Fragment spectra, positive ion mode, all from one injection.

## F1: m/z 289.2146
95.085 2 C7H11+
105.069 2 C8H9+
107.085 2 C8H11+
109.101 4 C8H13+
121.101 4 C9H13+
133.101 2 C10H13+
135.080 5 C9H11O+
135.116 3 C10H15+
145.101 10 C11H13+
147.116 4 C11H15+
149.059 15 C9H9O2+
149.096 3 C10H13O+
159.116 3 C12H15+
163.111 9 C11H15O+
167.106 3 C10H15O2+
167.143 2 C11H19O+
173.132 3 C13H17+
175.147 3 C13H19+
187.111 3 C13H15O+
187.148 3 C14H19+
201.126 3 C14H17O+
213.163 2 C16H21+
215.142 6 C15H19O+
229.158 3 C16H21O+
229.194 4 C17H25+
231.138 3 C15H19O2+
231.173 7 C16H23O+
233.117 2
233.153 4 C15H21O2+
243.174 6 C17H23O+
243.210 8 C18H27+
253.194 4 C19H25+
261.221 3 C18H29O+
271.168 10
271.205 27 C19H27O+
289.215 100 precursor
Which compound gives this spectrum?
Composition C19H29O2+; not identified further. RT 9.7 min.

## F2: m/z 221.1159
119.048 1
125.059 1 C7H9O2+
133.064 1
133.101 1
135.080 1 C9H11O+
137.059 6 C8H9O2+
147.080 3 C10H11O+
149.095 1
151.075 3 C9H11O2+
151.111 2 C10H15O+
161.095 1 C11H13O+
165.054 22 C9H9O3+
165.091 3 C10H13O2+
175.111 3 C12H15O+
179.106 9 C11H15O2+
193.122 12 C12H17O2+
203.106 1 C13H15O2+
203.142 2
221.116 100 precursor
What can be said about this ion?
Composition C13H17O3+; not identified further. RT 10.3 min.

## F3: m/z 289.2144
107.085 2 C8H11+
109.101 4 C8H13+
121.101 4 C9H13+
123.116 3 C9H15+
135.080 6 C9H11O+
135.117 3 C10H15+
137.096 4 C9H13O+
145.101 6 C11H13+
147.116 3 C11H15+
149.059 15 C9H9O2+
149.096 3 C10H13O+
159.116 3 C12H15+
161.132 3 C12H17+
163.111 7 C11H15O+
167.106 3 C10H15O2+
173.132 3 C13H17+
175.147 2 C13H19+
177.127 3 C12H17O+
187.111 3 C13H15O+
189.127 2 C13H17O+
201.127 3 C14H17O+
205.121 4 C13H17O2+
213.163 2 C16H21+
215.142 6 C15H19O+
229.158 3 C16H21O+
229.194 4 C17H25+
231.137 4 C15H19O2+
231.174 6 C16H23O+
233.116 3
233.153 4 C15H21O2+
243.173 8 C17H23O+
243.210 8 C18H27+
253.194 3 C19H25+
271.169 14
271.205 24 C19H27O+
289.215 100 precursor
Best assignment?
Composition C19H29O2+; not identified further. RT 8.7 min.

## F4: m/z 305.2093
95.085 3 C7H11+
107.085 2 C8H11+
109.100 5 C8H13+
119.085 2 C9H11+
121.101 7 C9H13+
123.080 6 C8H11O+
123.116 36 C9H15+
125.095 2 C8H13O+
127.074 2 C7H11O2+
135.080 5 C9H11O+
137.096 2 C9H13O+
137.132 6 C10H17+
141.128 2 C9H17O+
147.117 4 C11H15+
149.059 27 C9H9O2+
149.095 3 C10H13O+
155.142 6 C10H19O+
165.090 4 C10H13O2+
165.127 10 C11H17O+
175.111 3 C12H15O+
177.090 5 C11H13O2+
183.137 13 C11H19O2+
189.090 2 C12H13O2+
191.106 3 C12H15O2+
203.107 2 C13H15O2+
231.137 2 C15H19O2+
245.153 3 C16H21O2+
245.189 5 C17H25O+
249.069 6
259.168 4 C17H23O2+
259.205 4 C18H27O+
269.189 5 C19H25O+
287.164 6
287.199 23 C19H27O2+
287.236 3
305.209 100 precursor
Best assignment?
Composition C19H29O3+; not identified further. RT 9.9 min.

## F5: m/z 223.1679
137.059 1 C8H9O2+
139.075 3 C8H11O2+
153.090 3 C9H13O2+
167.106 2 C10H15O2+
195.101 1
205.158 1 C14H21O+
207.031 1
223.168 100 precursor
Which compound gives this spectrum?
Composition C14H23O2+; not identified further. RT 10.0 min.

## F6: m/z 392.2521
207.112 2
308.196 100 C16H26N3O3+
374.242 50 C21H32N3O3+
392.253 51 precursor
Best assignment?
C21H34N3O4+; most likely C21H33N3O4 as [M+H]+. No structure assigned. Class: Benzene and substituted derivatives. RT 8.4 min.
Chance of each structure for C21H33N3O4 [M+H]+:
CC(C)(C)C(=O)Nc1cc(NC(=O)C(C)(C)C)c(O)c(NC(=O)C(C)(C)C)c1 (in silico) 0.04
CC(C)CC(=O)Nc1cc(NC(=O)CC(C)C)c(O)c(NC(=O)CC(C)C)c1 (in silico) 0.04
CCCCC(=O)Nc1cc(NC(=O)CCCC)c(O)c(NC(=O)CCCC)c1 (in silico) 0.03
something else 0.89

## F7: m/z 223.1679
107.085 1 C8H11+
137.059 1 C8H9O2+
139.075 2 C8H11O2+
152.083 1 C9H12O2+•
153.090 3 C9H13O2+
167.106 2 C10H15O2+
205.158 1 C14H21O+
223.168 100 precursor
Identity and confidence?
Composition C14H23O2+; not identified further. RT 8.8 min.

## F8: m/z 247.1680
97.101 1
107.049 1
107.085 1 C8H11+
121.064 1
125.096 4 C8H13O+
133.064 1
135.080 5 C9H11O+
145.064 1
147.080 2 C10H11O+
149.059 8 C9H9O2+
149.095 6 C10H13O+
151.075 1 C9H11O2+
159.080 3 C11H11O+
161.095 2 C11H13O+
163.075 4 C10H11O2+
163.111 7 C11H15O+
173.095 4 C12H13O+
173.131 1 C13H17+
174.104 1
175.111 4 C12H15O+
177.090 26 C11H13O2+
177.126 1
187.111 3 C13H15O+
189.127 4 C13H17O+
191.106 25 C12H15O2+
191.142 2 C13H19O+
200.119 2
201.126 7 C14H17O+
203.142 4 C14H19O+
205.121 2 C13H17O2+
219.137 2 C14H19O2+
219.173 2 C15H23O+
229.122 1
229.158 16 C16H21O+
247.168 100 precursor
What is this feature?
Composition C16H23O2+; not identified further. RT 9.8 min.

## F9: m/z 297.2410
95.085 10 C7H11+
99.091 6
105.033 5 C7H5O+
109.101 37 C8H13+
111.080 6 C7H11O+
111.116 6 C8H15+
121.101 12 C9H13+
123.116 18 C9H15+
133.064 5 C9H9O+
135.080 5 C9H11O+
135.116 7 C10H15+
137.096 19 C9H13O+
137.132 7 C10H17+
139.111 11 C9H15O+
140.143 10
147.080 16 C10H11O+
149.132 25 C11H17+
151.111 6 C10H15O+
151.147 12 C11H19+
155.106 6 C9H15O2+
163.147 7 C12H19+
165.163 6 C12H21+
175.075 24
177.090 10
193.158 5 C13H21O+
203.179 10 C15H23+
209.153 5 C13H21O2+
221.189 6 C15H25O+
233.225 17 C17H29+
241.049 5
243.210 10 C18H27+
251.236 17 C17H31O+
261.220 20 C18H29O+
269.080 17
279.137 6
279.230 100 C18H31O2+
Best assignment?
Composition C18H33O3+; not identified further. RT 8.8 min.

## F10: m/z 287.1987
95.085 2 C7H11+
109.064 1 C7H9O+
109.101 1 C8H13+
123.080 1 C8H11O+
135.080 2 C9H11O+
149.059 6 C9H9O2+
161.095 2 C11H13O+
163.111 2 C11H15O+
165.054 2
171.117 2 C13H15+
175.111 1 C12H15O+
177.067 1
185.132 1 C14H17+
189.127 2 C13H17O+
191.143 2 C13H19O+
201.127 1 C14H17O+
203.106 2 C13H15O2+
203.142 2 C14H19O+
213.127 4 C15H17O+
215.142 1 C15H19O+
217.121 2 C14H17O2+
217.158 3 C15H21O+
227.142 3 C16H19O+
227.178 2 C17H23+
229.158 3 C16H21O+
231.137 4 C15H19O2+
241.158 2 C17H21O+
241.194 3 C18H25+
245.153 2 C16H21O2+
245.189 4 C17H25O+
251.179 1 C19H23+
259.168 1 C17H23O2+
259.204 4 C18H27O+
269.153 2
269.189 18 C19H25O+
287.199 100 precursor
Identity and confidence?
Composition C19H27O2+; not identified further. RT 9.0 min.

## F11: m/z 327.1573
149.095 11 C10H13O+
205.121 100 C13H17O2+
250.997 3
309.186 41
What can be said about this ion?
Composition C20H23O4+; not identified further. RT 9.4 min.
Chance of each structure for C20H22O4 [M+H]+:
COc1cc2c(cc1O)C(c1ccc3c(c1)OCO3)C(C)C(C)C2 0.12
something else 0.88

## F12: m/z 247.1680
97.101 1
107.049 1
107.085 1
125.096 4 C8H13O+
133.064 1
135.080 5 C9H11O+
145.065 1
147.080 2 C10H11O+
149.059 9 C9H9O2+
149.096 6 C10H13O+
151.075 1
159.080 2 C11H11O+
161.096 2 C11H13O+
163.075 4 C10H11O2+
163.111 8 C11H15O+
173.095 6 C12H13O+
173.132 1
175.111 5 C12H15O+
177.090 26 C11H13O2+
177.126 1
187.111 3 C13H15O+
189.127 4 C13H17O+
191.106 36 C12H15O2+
191.144 1
200.119 1
201.127 20 C14H17O+
203.142 4 C14H19O+
205.122 2 C13H17O2+
219.137 7 C14H19O2+
219.174 2 C15H23O+
229.121 3
229.158 15 C16H21O+
247.168 100 precursor
Identity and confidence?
Composition C16H23O2+; not identified further. RT 8.8 min.

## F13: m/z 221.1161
125.059 1
133.064 1
133.101 1
135.080 1 C9H11O+
137.059 5 C8H9O2+
147.080 3 C10H11O+
149.059 1
149.096 1
151.075 3 C9H11O2+
151.111 2 C10H15O+
161.095 1 C11H13O+
165.054 25 C9H9O3+
165.091 3 C10H13O2+
175.111 3 C12H15O+
179.106 11 C11H15O2+
193.122 11 C12H17O2+
203.106 2 C13H15O2+
203.142 3
221.117 100 precursor
Annotation?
Composition C13H17O3+; not identified further. RT 9.2 min.

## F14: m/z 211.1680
95.048 1 C6H7O+
95.085 8 C7H11+
97.100 4 C7H13+
99.080 1 C6H11O+
109.064 3 C7H9O+
109.101 15 C8H13+
111.116 2 C8H15+
113.059 2 C6H9O2+
119.048 1
123.080 9 C8H11O+
123.116 8 C9H15+
127.075 12 C7H11O2+
128.106 2
129.110 1
135.117 1
137.096 4 C9H13O+
137.132 1 C10H17+
141.090 8 C8H13O2+
151.111 2 C10H15O+
151.148 1 C11H19+
155.106 3 C9H15O2+
165.163 18 C12H21+
169.122 1
175.146 1
193.121 1
193.158 4 C13H21O+
211.169 100 precursor
What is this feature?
C13H23O2+; most likely C13H22O2 as [M+H]+. No structure assigned. RT 10.0 min.
Chance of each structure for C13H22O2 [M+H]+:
2-heptyl-3,4-dimethyl-2H-furan-5-one, CCCCCCCC1OC(=O)C(C)=C1C 0.17
5-methyl-3-(5-methylheptyl)furan-2(5H)-one, CCC(C)CCCCC1=CC(C)OC1=O 0.04
3-nonylideneoxolan-2-one, CCCCCCCCC=C1CCOC1=O 0.03
something else 0.76

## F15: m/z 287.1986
95.085 1 C7H11+
109.100 1 C8H13+
123.116 1 C9H15+
135.080 1 C9H11O+
149.059 5 C9H9O2+
161.096 1 C11H13O+
163.111 1 C11H15O+
165.126 1 C11H17O+
171.116 1 C13H15+
175.111 1 C12H15O+
185.132 1 C14H17+
187.111 1 C13H15O+
189.127 1 C13H17O+
191.142 1 C13H19O+
201.127 1 C14H17O+
203.106 1 C13H15O2+
203.142 1 C14H19O+
213.127 1 C15H17O+
215.142 1 C15H19O+
217.121 2 C14H17O2+
217.158 1 C15H21O+
227.142 1 C16H19O+
227.178 1 C17H23+
229.158 2 C16H21O+
231.137 3 C15H19O2+
241.158 1 C17H21O+
241.194 2 C18H25+
243.173 1 C17H23O+
245.153 1 C16H21O2+
245.189 3 C17H25O+
251.178 1 C19H23+
259.168 1 C17H23O2+
259.204 2 C18H27O+
269.154 1
269.189 11 C19H25O+
287.199 100 precursor
What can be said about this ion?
Composition C19H27O2+; not identified further. RT 10.1 min.

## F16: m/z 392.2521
207.112 6 C11H15N2O2+
224.139 3
308.195 100 C16H26N3O3+
374.242 40 C21H32N3O3+
392.253 21 precursor
Annotation?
Composition C21H34N3O4+; not identified further. RT 9.5 min.

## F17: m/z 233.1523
107.049 1 C7H7O+
111.044 1 C6H7O2+
111.080 1 C7H11O+
135.080 8 C9H11O+
149.059 11 C9H9O2+
149.096 2 C10H13O+
149.132 1 C11H17+
159.080 1 C11H11O+
159.116 1 C12H15+
161.096 1 C11H13O+
163.074 1 C10H11O2+
163.111 3 C11H15O+
163.147 1 C12H19+
173.096 1 C12H13O+
175.111 1 C12H15O+
177.090 3 C11H13O2+
177.127 1 C12H17O+
177.163 1 C13H21+
187.111 2 C13H15O+
189.127 1 C13H17O+
191.106 2 C12H15O2+
205.085 1
205.122 5 C13H17O2+
205.158 1 C14H21O+
215.106 1
215.142 6 C15H19O+
233.152 100 precursor
What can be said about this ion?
Composition C15H21O2+; not identified further. RT 8.6 min.

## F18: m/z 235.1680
95.085 2 C7H11+
97.101 7 C7H13+
109.101 4 C8H13+
111.116 2 C8H15+
113.059 5 C6H9O2+
119.085 3 C9H11+
121.101 2 C9H13+
123.043 8 C7H7O2+
123.080 3 C8H11O+
133.064 2 C9H9O+
133.101 3 C10H13+
135.080 9 C9H11O+
137.059 8 C8H9O2+
137.096 3 C9H13O+
147.080 5 C10H11O+
147.116 3 C11H15+
149.059 7 C9H9O2+
151.075 18 C9H11O2+
151.110 2 C10H15O+
161.095 10 C11H13O+
165.090 27 C10H13O2+
175.075 2
175.111 8 C12H15O+
177.091 3 C11H13O2+
177.126 3 C12H17O+
179.106 20 C11H15O2+
189.127 4 C13H17O+
189.163 5 C14H21+
191.106 3 C12H15O2+
193.121 8 C12H17O2+
193.158 2 C13H21O+
207.173 6 C14H23O+
217.121 5
217.158 10 C15H21O+
217.194 3
235.169 100 precursor
Identity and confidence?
C15H23O2+; most likely C15H22O2 as [M+H]+. No structure assigned. RT 9.6 min.

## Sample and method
Sample origin: Homo sapiens
Instrument: LTQ Orbitrap Velos
Preparation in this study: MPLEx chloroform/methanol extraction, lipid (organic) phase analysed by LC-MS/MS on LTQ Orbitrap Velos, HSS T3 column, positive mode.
Extract: MPLEx chloroform phase (lipids)
Time: 12 h
Method: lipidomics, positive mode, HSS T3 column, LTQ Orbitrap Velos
Treatment: mock infection
Material: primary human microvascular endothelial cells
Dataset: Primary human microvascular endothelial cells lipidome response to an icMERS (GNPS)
